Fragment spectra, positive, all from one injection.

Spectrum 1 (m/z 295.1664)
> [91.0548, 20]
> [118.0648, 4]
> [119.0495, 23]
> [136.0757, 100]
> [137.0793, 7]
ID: [M+H]+ of C15H22N2O4: H-Tyr-Leu-OH, CC(C)CC(NC(=O)C(N)Cc1ccc(O)cc1)C(=O)O, or an isomer much like it. Class: Carboxylic acids and derivatives. (p = 0.95). RT = 2.0 min.
Structure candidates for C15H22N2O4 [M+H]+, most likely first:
41% H-Tyr-Leu-OH, CC(C)CC(NC(=O)C(N)Cc1ccc(O)cc1)C(=O)O
9% H-Tyr-Ile-OH, CCC(C)C(NC(=O)C(N)Cc1ccc(O)cc1)C(=O)O
50% other
Fragment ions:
136.0757: C8H10NO+
119.0495: C8H7O+
118.0648: C8H8N+
91.0548: C7H7+

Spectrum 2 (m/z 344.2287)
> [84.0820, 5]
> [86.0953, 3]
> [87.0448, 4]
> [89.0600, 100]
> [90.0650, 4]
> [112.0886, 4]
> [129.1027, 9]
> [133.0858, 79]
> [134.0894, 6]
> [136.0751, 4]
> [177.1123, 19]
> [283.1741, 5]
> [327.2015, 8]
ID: C14H30O8, seen as [M+NH4]+; assigned to heptaethylene glycol, OCCOCCOCCOCCOCCOCCOCCO. Class: Organooxygen compounds. (p = 0.94). RT = 2.6 min.
Structure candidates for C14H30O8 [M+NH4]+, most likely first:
94% heptaethylene glycol, OCCOCCOCCOCCOCCOCCOCCO
6% other
Fragment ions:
327.2015: C14H31O8+ loss of NH3
283.1741: C12H27O7+ from *OCCOCCOCCOCCOCCOCCO
177.1123: C8H17O4+ from *CCOCCOCCOCCO
133.0858: C6H13O3+ from *CCOCCOCCO
89.0600: C4H9O2+ from *CCOCCO
87.0448: C4H7O2+

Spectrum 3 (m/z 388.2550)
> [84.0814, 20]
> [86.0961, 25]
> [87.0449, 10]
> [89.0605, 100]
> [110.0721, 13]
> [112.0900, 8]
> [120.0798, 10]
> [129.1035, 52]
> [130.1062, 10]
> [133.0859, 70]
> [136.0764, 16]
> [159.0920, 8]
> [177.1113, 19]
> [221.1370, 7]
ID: The ion is C16H38NO9+. (p = 0.99). RT = 2.9 min.
Fragment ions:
177.1113: C8H17O4+
133.0859: C6H13O3+
89.0605: C4H9O2+
87.0449: C4H7O2+

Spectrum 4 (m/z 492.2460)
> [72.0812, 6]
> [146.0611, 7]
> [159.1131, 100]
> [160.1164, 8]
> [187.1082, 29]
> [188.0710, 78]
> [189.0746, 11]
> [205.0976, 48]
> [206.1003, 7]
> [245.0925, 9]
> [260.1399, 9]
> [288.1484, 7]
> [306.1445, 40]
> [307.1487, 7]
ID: Likely formula C23H33N5O7 ([M+H]+, ion C23H34N5O7+). (p = 0.98). RT = 3.1 min.
Structure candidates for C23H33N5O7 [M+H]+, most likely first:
21% CC(C)C(NC(=O)C(N)CO)C(=O)NC(C(=O)NC(Cc1c[nH]c2ccccc12)C(=O)O)C(C)O (in silico)
79% other
Fragment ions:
306.1445: C15H20N3O4+
260.1399: C14H18N3O2+
245.0925: C13H13N2O3+
205.0976: C11H13N2O2+
188.0710: C11H10NO2+
187.1082: C8H15N2O3+
159.1131: C7H15N2O2+
146.0611: C9H8NO+
72.0812: C4H10N+

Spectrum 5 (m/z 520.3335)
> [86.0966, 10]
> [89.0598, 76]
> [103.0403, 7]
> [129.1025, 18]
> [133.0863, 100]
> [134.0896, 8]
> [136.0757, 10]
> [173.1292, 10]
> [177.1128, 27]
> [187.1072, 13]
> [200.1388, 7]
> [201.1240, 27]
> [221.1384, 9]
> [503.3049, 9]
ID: C22H46O12, seen as [M+NH4]+; assigned to undecaethylene glycol, OCCOCCOCCOCCOCCOCCOCCOCCOCCOCCOCCO. Class: Organooxygen compounds. (p = 0.91). RT = 3.2 min.
Structure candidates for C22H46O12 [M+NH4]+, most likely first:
91% undecaethylene glycol, OCCOCCOCCOCCOCCOCCOCCOCCOCCOCCOCCO
9% other
Fragment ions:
503.3049: C22H47O12+ loss of NH3
221.1384: C10H21O5+ from *CCOCCOCCOCCOCCO
177.1128: C8H17O4+ from *CCOCCOCCOCCO
133.0863: C6H13O3+ from *CCOCCOCCO
103.0403: C4H7O3+
89.0598: C4H9O2+ from *CCOCCO

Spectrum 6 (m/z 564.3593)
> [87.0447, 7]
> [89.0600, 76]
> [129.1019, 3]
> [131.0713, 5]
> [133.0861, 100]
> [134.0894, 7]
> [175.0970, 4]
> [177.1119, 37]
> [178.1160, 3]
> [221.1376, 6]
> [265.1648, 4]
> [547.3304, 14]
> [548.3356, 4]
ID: [M+NH4]+, C24H50O13, OCCOCCOCCOCCOCCOCCOCCOCCOCCOCCOCCOCCO, dodecaethylene glycol [level 2]. Compound class: Organooxygen compounds. RT = 3.3 min.
Fragment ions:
547.3304: C24H51O13+ loss of NH3
265.1648: C12H25O6+ from *CCOCCOCCOCCOCCOCCO
221.1376: C10H21O5+ from *CCOCCOCCOCCOCCO
177.1119: C8H17O4+ from *CCOCCOCCOCCO
175.0970: C8H15O4+
133.0861: C6H13O3+ from *CCOCCOCCO
131.0713: C6H11O3+
89.0600: C4H9O2+ from *CCOCCO
87.0447: C4H7O2+

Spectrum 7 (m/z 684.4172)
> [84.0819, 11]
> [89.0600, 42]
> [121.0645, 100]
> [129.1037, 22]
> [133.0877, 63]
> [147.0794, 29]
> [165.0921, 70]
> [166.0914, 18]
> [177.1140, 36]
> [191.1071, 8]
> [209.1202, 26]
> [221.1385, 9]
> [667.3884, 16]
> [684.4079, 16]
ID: The ion is C32H62NO14+. (p = 0.99). RT = 4.7 min.
Fragment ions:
667.3884: C32H59O14+ loss of NH3
221.1385: C10H21O5+
191.1071: C12H15O2+
177.1140: C8H17O4+
165.0921: C10H13O2+
121.0645: C8H9O+
89.0600: C4H9O2+

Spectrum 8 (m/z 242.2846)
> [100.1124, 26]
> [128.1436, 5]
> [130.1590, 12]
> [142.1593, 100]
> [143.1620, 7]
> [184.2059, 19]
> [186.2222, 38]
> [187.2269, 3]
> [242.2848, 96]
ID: Level 2: Tetrabutylammonium | C16H36N | [M]+ | CCCC[N+](CCCC)(CCCC)CCCC. RT = 4.7 min.
Fragment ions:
242.2848: precursor
186.2222: C12H28N+ loss of C4H8
184.2059: C12H26N+ loss of C4H10
142.1593: C9H20N+
130.1590: C8H20N+
128.1436: C8H18N+
100.1124: C6H14N+

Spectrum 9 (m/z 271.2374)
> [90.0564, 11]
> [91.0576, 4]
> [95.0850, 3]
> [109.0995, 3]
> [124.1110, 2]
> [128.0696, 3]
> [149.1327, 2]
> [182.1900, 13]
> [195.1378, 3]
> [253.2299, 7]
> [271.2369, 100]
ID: Tentative composition C15H31N2O2+. (p = 0.73). RT = 4.9 min.
Fragment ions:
271.2369: precursor
253.2299: C15H29N2O+ loss of H2O
182.1900: C12H24N+ loss of C3H7NO2
149.1327: C11H17+
128.0696: C6H10NO2+
95.0850: C7H11+
90.0564: C3H8NO2+

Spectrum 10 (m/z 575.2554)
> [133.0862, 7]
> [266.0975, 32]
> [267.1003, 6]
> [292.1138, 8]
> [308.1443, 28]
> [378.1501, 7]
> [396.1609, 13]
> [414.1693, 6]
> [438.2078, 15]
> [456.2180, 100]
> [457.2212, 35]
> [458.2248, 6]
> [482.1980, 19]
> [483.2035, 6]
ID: Likely formula C33H35FN2O6 ([M+H]+, ion C33H36FN2O6+). (p = 0.98). RT = 5.1 min

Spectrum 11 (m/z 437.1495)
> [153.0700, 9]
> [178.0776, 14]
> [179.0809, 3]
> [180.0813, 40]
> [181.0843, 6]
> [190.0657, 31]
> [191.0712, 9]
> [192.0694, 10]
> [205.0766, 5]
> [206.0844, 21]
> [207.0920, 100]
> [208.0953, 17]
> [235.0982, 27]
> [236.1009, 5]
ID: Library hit: Losartan carboxylic acid; C22H21ClN6O2; [M+H]+; CCCCc1nc(Cl)c(C(=O)O)n1Cc1ccc(-c2ccccc2-c2nn[nH]n2)cc1. Compound class: Benzenoids > Benzene and substituted derivatives. RT = 5.1 min.
Fragment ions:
207.0920: C14H11N2+
205.0766: C14H9N2+
190.0657: C14H8N+
180.0813: C13H10N+
153.0700: C12H9+

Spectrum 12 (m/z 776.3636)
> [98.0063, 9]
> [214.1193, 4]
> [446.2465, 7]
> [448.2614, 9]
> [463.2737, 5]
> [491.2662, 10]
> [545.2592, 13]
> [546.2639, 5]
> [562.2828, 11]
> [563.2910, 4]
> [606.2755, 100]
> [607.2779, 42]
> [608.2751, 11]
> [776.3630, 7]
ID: C40H53N7O5S2, seen as [M+H]+; assigned to Cobicistat, CC(C)c1nc(CN(C)C(=O)NC(CCN2CCOCC2)C(=O)NC(CCC(Cc2ccccc2)NC(=O)OCc2cncs2)Cc2ccccc2)cs1. Class: Carboxylic acids and derivatives. (p = 0.93). RT = 5.2 min.
Structure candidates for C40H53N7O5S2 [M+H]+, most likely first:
93% Cobicistat, CC(C)c1nc(CN(C)C(=O)NC(CCN2CCOCC2)C(=O)NC(CCC(Cc2ccccc2)NC(=O)OCc2cncs2)Cc2ccccc2)cs1
7% other
Fragment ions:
776.3630: precursor
214.1193: C9H16N3O3+
98.0063: C4H4NS+ from *Cc1cncs1

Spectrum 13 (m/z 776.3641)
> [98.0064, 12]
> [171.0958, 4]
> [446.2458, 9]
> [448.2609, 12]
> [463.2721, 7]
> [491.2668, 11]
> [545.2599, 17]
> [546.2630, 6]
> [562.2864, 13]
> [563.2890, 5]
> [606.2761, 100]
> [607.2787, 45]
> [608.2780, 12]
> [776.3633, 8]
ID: C40H53N7O5S2, seen as [M+H]+; assigned to Cobicistat, CC(C)c1nc(CN(C)C(=O)NC(CCN2CCOCC2)C(=O)NC(CCC(Cc2ccccc2)NC(=O)OCc2cncs2)Cc2ccccc2)cs1. Class: Carboxylic acids and derivatives. (p = 0.93). RT = 5.2 min.
Structure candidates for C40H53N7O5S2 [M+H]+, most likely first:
93% Cobicistat, CC(C)c1nc(CN(C)C(=O)NC(CCN2CCOCC2)C(=O)NC(CCC(Cc2ccccc2)NC(=O)OCc2cncs2)Cc2ccccc2)cs1
7% other
Fragment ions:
776.3633: precursor
171.0958: C8H15N2S+ from *N(C)Cc1csc(C(C)C)n1
98.0064: C4H4NS+ from *Cc1cncs1

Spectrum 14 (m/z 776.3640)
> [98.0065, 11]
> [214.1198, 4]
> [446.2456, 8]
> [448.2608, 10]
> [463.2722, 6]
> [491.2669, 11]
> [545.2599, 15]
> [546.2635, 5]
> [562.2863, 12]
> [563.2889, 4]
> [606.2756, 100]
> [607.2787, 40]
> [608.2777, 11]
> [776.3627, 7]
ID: C40H53N7O5S2, seen as [M+H]+; assigned to Cobicistat, CC(C)c1nc(CN(C)C(=O)NC(CCN2CCOCC2)C(=O)NC(CCC(Cc2ccccc2)NC(=O)OCc2cncs2)Cc2ccccc2)cs1. Class: Carboxylic acids and derivatives. (p = 0.93). RT = 5.3 min.
Structure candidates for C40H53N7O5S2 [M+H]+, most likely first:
93% Cobicistat, CC(C)c1nc(CN(C)C(=O)NC(CCN2CCOCC2)C(=O)NC(CCC(Cc2ccccc2)NC(=O)OCc2cncs2)Cc2ccccc2)cs1
7% other
Fragment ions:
776.3627: precursor
214.1198: C9H16N3O3+
98.0065: C4H4NS+ from *Cc1cncs1

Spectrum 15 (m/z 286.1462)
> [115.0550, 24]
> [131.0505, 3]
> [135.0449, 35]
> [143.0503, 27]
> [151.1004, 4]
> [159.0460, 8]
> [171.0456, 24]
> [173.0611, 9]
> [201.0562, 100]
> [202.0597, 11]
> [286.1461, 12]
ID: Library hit: Piperine; C17H19NO3; [M+H]+; O=C(C=CC=Cc1ccc2c(c1)OCO2)N1CCCCC1. RT = 5.5 min.
Fragment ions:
286.1461: precursor
201.0562: C12H9O3+ from *C(=O)C=CC=Cc1ccc2c(c1)OCO2
173.0611: C11H9O2+ from *C=CC=Cc1ccc2c(c1)OCO2
171.0456: C11H7O2+
143.0503: C10H7O+
135.0449: C8H7O2+
131.0505: C9H7O+
115.0550: C9H7+

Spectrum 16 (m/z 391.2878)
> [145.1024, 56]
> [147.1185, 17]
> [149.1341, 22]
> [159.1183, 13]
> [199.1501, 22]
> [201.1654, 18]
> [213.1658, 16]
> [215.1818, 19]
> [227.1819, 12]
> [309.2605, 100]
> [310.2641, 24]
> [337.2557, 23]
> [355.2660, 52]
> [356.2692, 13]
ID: Putatively 12-Ketolithocholic acid (C24H38O4, [M+H]+): CC(CCC(=O)O)C1CCC2C3CCC4CC(O)CCC4(C)C3CC(=O)C12C. RT = 5.6 min.
Fragment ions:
355.2660: C24H35O2+ loss of 2 H2O
337.2557: C24H33O+ loss of 3 H2O
309.2605: C23H33+ loss of CH6O4
227.1819: C17H23+
215.1818: C16H23+
213.1658: C16H21+
201.1654: C15H21+
199.1501: C15H19+
159.1183: C12H15+
149.1341: C11H17+
147.1185: C11H15+
145.1024: C11H13+

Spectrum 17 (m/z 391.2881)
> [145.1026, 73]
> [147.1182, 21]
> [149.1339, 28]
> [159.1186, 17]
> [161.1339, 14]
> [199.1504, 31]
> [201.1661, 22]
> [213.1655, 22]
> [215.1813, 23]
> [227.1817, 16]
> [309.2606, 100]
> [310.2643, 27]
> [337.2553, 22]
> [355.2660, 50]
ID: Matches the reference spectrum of 12-Ketolithocholic acid. Formula C24H38O4, ion [M+H]+, structure CC(CCC(=O)O)C1CCC2C3CCC4CC(O)CCC4(C)C3CC(=O)C12C. Compound class: Steroids and steroid derivatives. RT = 5.6 min.
Fragment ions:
355.2660: C24H35O2+ loss of 2 H2O
337.2553: C24H33O+ loss of 3 H2O
309.2606: C23H33+ loss of CH6O4
227.1817: C17H23+
215.1813: C16H23+
213.1655: C16H21+
161.1339: C12H17+
149.1339: C11H17+
147.1182: C11H15+
145.1026: C11H13+

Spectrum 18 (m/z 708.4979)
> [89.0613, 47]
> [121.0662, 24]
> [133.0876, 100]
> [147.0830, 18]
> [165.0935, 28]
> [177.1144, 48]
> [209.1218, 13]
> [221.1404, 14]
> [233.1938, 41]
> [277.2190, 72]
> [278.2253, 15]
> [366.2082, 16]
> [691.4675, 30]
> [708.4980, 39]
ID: The ion is C36H70NO12+. (p = 0.90). RT = 6.8 min.
Fragment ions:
708.4980: precursor
691.4675: C36H67O12+ loss of NH3
366.2082: C23H28NO3+
277.2190: C18H29O2+
221.1404: C10H21O5+
121.0662: C8H9O+

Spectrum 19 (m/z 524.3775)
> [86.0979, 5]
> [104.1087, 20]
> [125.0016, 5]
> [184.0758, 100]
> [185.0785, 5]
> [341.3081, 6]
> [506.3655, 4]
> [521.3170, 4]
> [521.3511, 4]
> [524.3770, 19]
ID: The ion is C26H55NO7P+. Class: Glycerophospholipids. (p = 1.00). RT = 7.2 min.
Fragment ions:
524.3770: precursor
506.3655: C26H53NO6P+ loss of H2O
184.0758: C12H10NO+
86.0979: C5H12N+

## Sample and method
Organism or sample type: Homo sapiens
Mass spectrometer: maXis
Preparation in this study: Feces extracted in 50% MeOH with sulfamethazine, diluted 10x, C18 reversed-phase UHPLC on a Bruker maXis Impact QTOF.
Sample metadata: treatment: with buffer; extract: 50% methanol; method: C18 RP-UHPLC, Bruker maXis Impact; material: feces; clinical group: HIV infection with opioid and methamphetamine addiction
Study: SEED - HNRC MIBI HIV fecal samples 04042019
Tags: CMI, SEED, HIV, fecal, Human
Repository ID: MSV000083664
